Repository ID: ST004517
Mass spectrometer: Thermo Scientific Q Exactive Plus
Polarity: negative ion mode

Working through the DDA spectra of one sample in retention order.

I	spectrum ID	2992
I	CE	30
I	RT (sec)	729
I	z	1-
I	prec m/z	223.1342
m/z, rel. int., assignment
223.134, 100, C13H19O3- precursor
166.063, 54, C9H10O3-•
195.139, 52, C12H19O2- loss of CO
176.837, 6, 
167.144, 3, C11H19O- loss of C2O2
151.041, 2, C8H7O3- loss of C5H12
66.065, 2, 
END
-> Ion C13H19O3-, likely [M-H]- of C13H20O3; structure open. (p = 0.99)

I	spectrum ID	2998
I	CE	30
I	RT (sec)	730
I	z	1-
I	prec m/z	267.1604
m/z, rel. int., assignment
223.170, 100, C14H23O2- loss of CO2
267.160, 42, C15H23O4- precursor
249.149, 8, C15H21O3- loss of H2O
205.160, 6, C14H21O- loss of CH2O3
73.029, 6, C3H5O2- loss of C12H18O2
223.148, 4, 
224.173, 3, 
END
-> Ion C15H23O4-, likely [M-H]- of C15H24O4; structure open. (p = 0.99)

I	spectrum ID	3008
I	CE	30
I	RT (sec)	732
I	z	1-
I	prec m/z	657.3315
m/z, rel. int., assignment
96.960, 100, HO4S-
657.331, 88, C33H53O11S- precursor
577.375, 46, C33H53O8- loss of SO3
75.009, 11, C2H3O3-
481.301, 9, C23H45O10- loss of C10H8OS
578.375, 7, 
85.030, 6, C4H5O2-
113.024, 5, C5H5O3-
559.362, 5, C33H51O7- loss of H2O4S
73.040, 4, 
END
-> Ion C33H53O11S-, likely [M-H]- of C33H54O11S; structure open. Class: Steroids and steroid derivatives. (p = 0.97).
Ranked candidates for C33H54O11S [M-H]-: CC(C)CCCC(C)C1CCC2C3CC(OS(=O)(=O)O)C4CC(OC5OC(C(=O)O)C(O)C(O)C5O)CCC4(C)C3=CCC12C (in silico) 0.13; CC(C)C(CCC(C)C1CCC2C3CC=C4CC(OS(=O)(=O)O)CCC4(C)C3CCC12C)OC1OC(C(=O)O)C(O)C(O)C1O 0.11; other 0.76

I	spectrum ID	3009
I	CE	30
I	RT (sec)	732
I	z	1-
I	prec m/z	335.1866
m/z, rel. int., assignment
177.092, 100, C11H13O2- loss of C8H14O3
157.087, 80, C8H13O3- loss of C11H14O2
162.069, 80, C10H10O2-•
335.188, 23, C19H27O5- precursor
317.176, 20, C19H25O4- loss of H2O
259.134, 19, C16H19O3- loss of C3H8O2
273.186, 16, C18H25O2- loss of CH2O3
163.076, 16, C10H11O2- loss of C9H16O3
276.136, 8, 
320.126, 8, 
151.040, 8, C8H7O3- loss of C11H20O2
303.125, 8, 
258.162, 6, 
179.035, 6, C9H7O4- loss of C10H20O
97.066, 5, C6H9O-
139.077, 5, C8H11O2- loss of C11H16O3
150.069, 5, 
247.099, 5, 
END
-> Composition C19H27O5-; not identified further. (p = 1.00)

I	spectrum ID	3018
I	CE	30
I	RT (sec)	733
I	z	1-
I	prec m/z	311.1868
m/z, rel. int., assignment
267.196, 100, C16H27O3- loss of CO2
311.187, 48, C17H27O5- precursor
293.176, 43, C17H25O4- loss of H2O
249.187, 8, C16H25O2- loss of CH2O3
268.201, 7, 
183.011, 6, 
223.206, 5, C15H27O- loss of C2O4
267.168, 4, 
275.167, 4, 
END
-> Ion C17H27O5-, likely [M-H]- of C17H28O5; structure open. (p = 0.98).
Ranked candidates for C17H28O5 [M-H]-: 11-(2-hydroxy-3,4-dimethyl-5-oxofuran-2-yl)undecanoic acid, CC1=C(C)C(O)(CCCCCCCCCCC(=O)O)OC1=O 0.35; other 0.65

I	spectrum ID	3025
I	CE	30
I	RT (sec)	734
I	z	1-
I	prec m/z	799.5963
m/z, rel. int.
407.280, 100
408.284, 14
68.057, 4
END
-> No annotation.

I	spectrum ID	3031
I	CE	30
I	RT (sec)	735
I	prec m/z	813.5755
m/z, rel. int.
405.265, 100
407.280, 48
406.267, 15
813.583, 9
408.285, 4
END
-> No annotation.

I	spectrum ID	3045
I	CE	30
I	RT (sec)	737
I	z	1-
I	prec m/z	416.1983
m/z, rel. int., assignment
255.150, 100, C16H19N2O- loss of C9H7NO2
287.140, 89, C16H19N2O3- loss of C9H7N
116.051, 23, C8H6N-
416.200, 15, C25H26N3O3- precursor
215.119, 13, C13H15N2O-
353.037, 11, 
240.128, 6, 
288.143, 6, 
371.047, 5, 
120.082, 5, C8H10N-
256.153, 4, 
59.014, 4, 
124.077, 4, 
END
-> Ion C25H26N3O3-, likely [M-H]- of C25H27N3O3; structure open. (p = 0.94)

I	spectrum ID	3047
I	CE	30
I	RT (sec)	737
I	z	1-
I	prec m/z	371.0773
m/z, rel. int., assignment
121.029, 100, C7H5O2-
371.077, 41, C19H15O8- precursor
179.035, 15, C9H7O4- loss of C10H8O4
END
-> Ion C19H15O8-, likely [M-H]- of C19H16O8; structure open. (p = 0.85)

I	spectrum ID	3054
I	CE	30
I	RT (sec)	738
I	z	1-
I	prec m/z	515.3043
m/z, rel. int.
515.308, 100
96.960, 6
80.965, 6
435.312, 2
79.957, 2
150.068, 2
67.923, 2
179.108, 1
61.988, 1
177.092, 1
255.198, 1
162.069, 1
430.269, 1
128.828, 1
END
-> Unknown.

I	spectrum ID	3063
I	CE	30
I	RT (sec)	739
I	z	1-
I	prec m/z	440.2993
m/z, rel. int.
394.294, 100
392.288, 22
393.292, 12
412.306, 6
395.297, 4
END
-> Unassigned.

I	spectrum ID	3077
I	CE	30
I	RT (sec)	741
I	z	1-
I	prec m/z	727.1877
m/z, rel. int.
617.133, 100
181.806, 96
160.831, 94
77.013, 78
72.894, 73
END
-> No confident match or formula.

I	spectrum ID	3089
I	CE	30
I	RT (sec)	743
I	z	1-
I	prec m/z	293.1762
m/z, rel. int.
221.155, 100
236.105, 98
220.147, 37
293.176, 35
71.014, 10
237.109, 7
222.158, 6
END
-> Unassigned.

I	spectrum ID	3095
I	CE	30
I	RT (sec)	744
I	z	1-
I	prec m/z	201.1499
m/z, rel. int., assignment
59.014, 100, C2H3O2- loss of C9H18O
201.150, 24, C11H21O3- precursor
END
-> Ion C11H21O3-, likely [M-H]- of C11H22O3; structure open. (p = 0.91).
Ranked candidates for C11H22O3 [M-H]-: 3S-hydroxy-undecanoic acid, CCCCCCCCC(O)CC(=O)O 0.37; other 0.63

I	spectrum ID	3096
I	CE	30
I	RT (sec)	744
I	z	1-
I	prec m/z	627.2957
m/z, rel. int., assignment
591.319, 100, C33H43N4O6- loss of HCl
257.166, 47, C16H21N2O-
124.077, 32, C7H10NO-
120.082, 30, C8H10N-
289.155, 24, C16H21N2O3-
592.324, 19, 
422.244, 16, C25H32N3O3-
466.233, 14, C26H32N3O5- loss of C7H12ClNO
253.171, 9, C17H21N2-
134.098, 7, C9H12N-
245.167, 7, C15H21N2O-
164.072, 5, C9H10NO2-
378.255, 5, C24H32N3O-
258.170, 4, 
166.087, 3, 
243.150, 3, 
591.222, 3, 
297.161, 3, 
END
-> Ion C33H44ClN4O6-, likely [M+Cl]- of C33H44N4O6; structure open. Class: Tetrapyrroles and derivatives. (p = 0.94).
Ranked candidates for C33H44N4O6 [M+Cl]-: CCC1=C(C)C(Cc2[nH]c(Cc3[nH]c(C=C4NC(=O)C(C)C4CC)c(C)c3CCC(=O)O)c(CCC(=O)O)c2C)NC1=O 0.24; CCC1=C(C)C(Cc2[nH]c(Cc3[nH]c(CC4NC(=O)C(CC)=C4C)c(C)c3CCC(=O)O)c(CCC(=O)O)c2C)NC1=O 0.04; other 0.72

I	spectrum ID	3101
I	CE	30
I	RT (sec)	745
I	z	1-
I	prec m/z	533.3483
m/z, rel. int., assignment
487.343, 100, C30H47O5- loss of CH2O2
488.348, 12, 
487.415, 4, 
61.988, 3, 
END
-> Composition C31H49O7-; not identified further. Class: Prenol lipids. (p = 0.98)

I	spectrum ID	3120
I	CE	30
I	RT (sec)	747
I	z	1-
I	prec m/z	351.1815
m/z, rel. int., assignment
305.176, 100, C18H25O4- loss of CH2O2
136.053, 23, C8H8O2-•
261.185, 11, C17H25O2- loss of C2H2O4
149.061, 7, C9H9O2-
306.180, 5, 
END
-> Composition C19H27O6-; not identified further. (p = 0.99)

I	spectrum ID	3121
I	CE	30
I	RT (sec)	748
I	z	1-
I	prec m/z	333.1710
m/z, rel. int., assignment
333.171, 100, C19H25O5- precursor
245.191, 28, C17H25O- loss of C2O4
289.181, 8, C18H25O3- loss of CO2
289.038, 7, 
134.074, 6, C9H10O-•
137.097, 5, C9H13O- loss of C10H12O4
166.063, 3, C9H10O3-•
125.097, 2, C8H13O-
135.081, 2, C9H11O- loss of C10H14O4
246.194, 2, 
315.161, 1, C19H23O4- loss of H2O
161.061, 1, C10H9O2- loss of C9H16O3
290.040, 1, 
271.170, 1, 
END
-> Ion C19H25O5-, likely [M-H]- of C19H26O5; structure open. (p = 0.90)

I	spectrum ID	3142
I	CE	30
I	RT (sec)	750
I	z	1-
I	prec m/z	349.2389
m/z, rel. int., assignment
349.238, 100, C21H33O4- precursor
331.228, 21, C21H31O3- loss of H2O
313.217, 12, C21H29O2- loss of 2 H2O
68.082, 5, 
163.112, 3, C11H15O- loss of C10H18O3
305.249, 3, C20H33O2- loss of CO2
332.233, 1, 
205.124, 1, 
287.237, 1, C20H31O- loss of CH2O3
191.057, 1, 
117.146, 1, 
50.029, 1, 
END
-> Ion C21H33O4-, likely [M-H]- of C21H34O4; structure open. (p = 0.93)

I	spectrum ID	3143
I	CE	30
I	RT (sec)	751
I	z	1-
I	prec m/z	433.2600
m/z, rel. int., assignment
387.254, 100, C24H35O4- loss of CH2O2
67.947, 15, 
405.264, 13, C24H37O5- loss of CO
388.258, 10, 
433.263, 7, C25H37O6- precursor
78.959, 7, 
369.244, 5, C24H33O3- loss of CH2O2 + H2O
141.960, 4, 
END
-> Composition C25H37O6-; not identified further. Class: Steroids and steroid derivatives. (p = 0.98)

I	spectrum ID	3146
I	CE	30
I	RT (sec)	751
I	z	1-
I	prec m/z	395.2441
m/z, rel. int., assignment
395.243, 100, C22H35O6- precursor
59.014, 55, C2H3O2-
277.181, 15, C17H25O3- loss of C5H10O3
121.029, 13, C7H5O2-
190.928, 10, 
135.066, 10, C5H11O4-
351.254, 9, C21H35O4- loss of CO2
146.939, 9, 
327.086, 6, 
377.233, 4, C22H33O5- loss of H2O
102.949, 4, 
177.077, 4, C7H13O5-
244.987, 3, 
333.244, 3, C21H33O3- loss of CH2O3
215.063, 3, 
392.892, 3, 
147.066, 3, C6H11O4-
96.960, 2, 
END
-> Composition C22H35O6-; not identified further. (p = 1.00)

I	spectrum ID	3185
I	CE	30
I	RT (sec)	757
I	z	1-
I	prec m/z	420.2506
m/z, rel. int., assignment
374.245, 100, C21H32N3O3- loss of CH2O2
375.248, 8, 
END
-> Composition C22H34N3O5-; not identified further. Class: Benzene and substituted derivatives. (p = 0.96)

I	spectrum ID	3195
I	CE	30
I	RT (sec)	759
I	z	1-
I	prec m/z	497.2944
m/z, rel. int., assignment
497.294, 100, C27H45O6S- precursor
96.960, 59, HO4S-
68.001, 4, 
479.336, 3, 
68.005, 3, 
END
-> Ion C27H45O6S-, likely [M-H]- of C27H46O6S; structure open. (p = 0.96).
Ranked candidates for C27H46O6S [M-H]-: CC(C)CCCC(CO)C1CCC2C3CC=C4C(O)C(OS(=O)(=O)O)CCC4(C)C3CCC12C 0.07; CC(C)CCCC(COS(=O)(=O)O)C1CCC2C3CC=C4C(O)C(O)CCC4(C)C3CCC12C 0.07; CC(C)C(CCC(C)C1CCC2C3C(O)CC4CC(=O)CCC4(C)C3CCC12C)OS(=O)(=O)O (in silico) 0.03; other 0.83

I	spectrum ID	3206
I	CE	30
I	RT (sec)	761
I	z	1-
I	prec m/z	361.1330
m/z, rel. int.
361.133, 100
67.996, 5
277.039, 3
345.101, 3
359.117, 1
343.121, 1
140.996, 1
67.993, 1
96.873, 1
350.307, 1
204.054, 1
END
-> No confident match or formula.

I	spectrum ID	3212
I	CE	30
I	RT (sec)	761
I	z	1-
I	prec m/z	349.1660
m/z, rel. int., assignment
349.165, 100, C19H25O6- precursor
167.035, 95, C8H7O4- loss of C11H18O2
305.176, 78, C18H25O4- loss of CO2
290.152, 71, C17H22O4-•
275.129, 58, C16H19O4- loss of C3H6O2
180.043, 36, C9H8O4-•
273.149, 23, C17H21O3- loss of C2H4O3
334.143, 21, C18H22O6-•
181.051, 17, C9H9O4- loss of C10H16O2
182.059, 14, C9H10O4-•
258.126, 11, C16H18O3-•
219.066, 11, C12H11O4- loss of C7H14O2
166.026, 10, C8H6O4-•
220.073, 9, 
241.123, 8, C16H17O2- loss of C3H8O4
165.019, 6, C8H5O4- loss of C11H20O2
165.056, 6, C9H9O3- loss of C10H16O3
317.138, 5, C18H21O5- loss of CH4O
END
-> Composition C19H25O6-; not identified further. Class: Prenol lipids. (p = 1.00)

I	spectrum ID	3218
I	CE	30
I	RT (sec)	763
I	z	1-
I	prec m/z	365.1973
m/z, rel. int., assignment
319.191, 100, C19H27O4- loss of CH2O2
150.069, 30, C9H10O2-•
163.076, 18, C10H11O2-
275.202, 10, C18H27O2- loss of C2H2O4
320.196, 6, 
END
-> Composition C20H29O6-; not identified further. (p = 1.00)

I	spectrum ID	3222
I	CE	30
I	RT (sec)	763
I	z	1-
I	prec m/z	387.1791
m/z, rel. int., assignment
341.173, 100, C19H26NaO4- loss of CH2O2
163.076, 79, C10H11O2-
319.191, 14, C19H27O4- loss of CHNaO2
150.069, 14, C9H10O2-•
387.179, 12, C20H28NaO6- precursor
342.177, 5, 
275.202, 5, C18H27O2- loss of C2HNaO4
67.984, 4, 
END
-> Composition C20H28NaO6-; not identified further. This ion alone may not settle the call. (p = 0.98)

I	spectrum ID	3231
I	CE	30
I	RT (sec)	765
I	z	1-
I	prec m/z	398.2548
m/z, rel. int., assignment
84.009, 100, C3H2NO2-
61.988, 75, 
313.239, 18, C18H33O4- loss of C3H3NO2
END
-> Precursor ion composition C21H36NO6-; no structure assigned.

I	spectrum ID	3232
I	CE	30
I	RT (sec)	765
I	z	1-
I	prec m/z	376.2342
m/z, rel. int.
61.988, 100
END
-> Composition C18H34NO7-; not identified further. (p = 0.95)
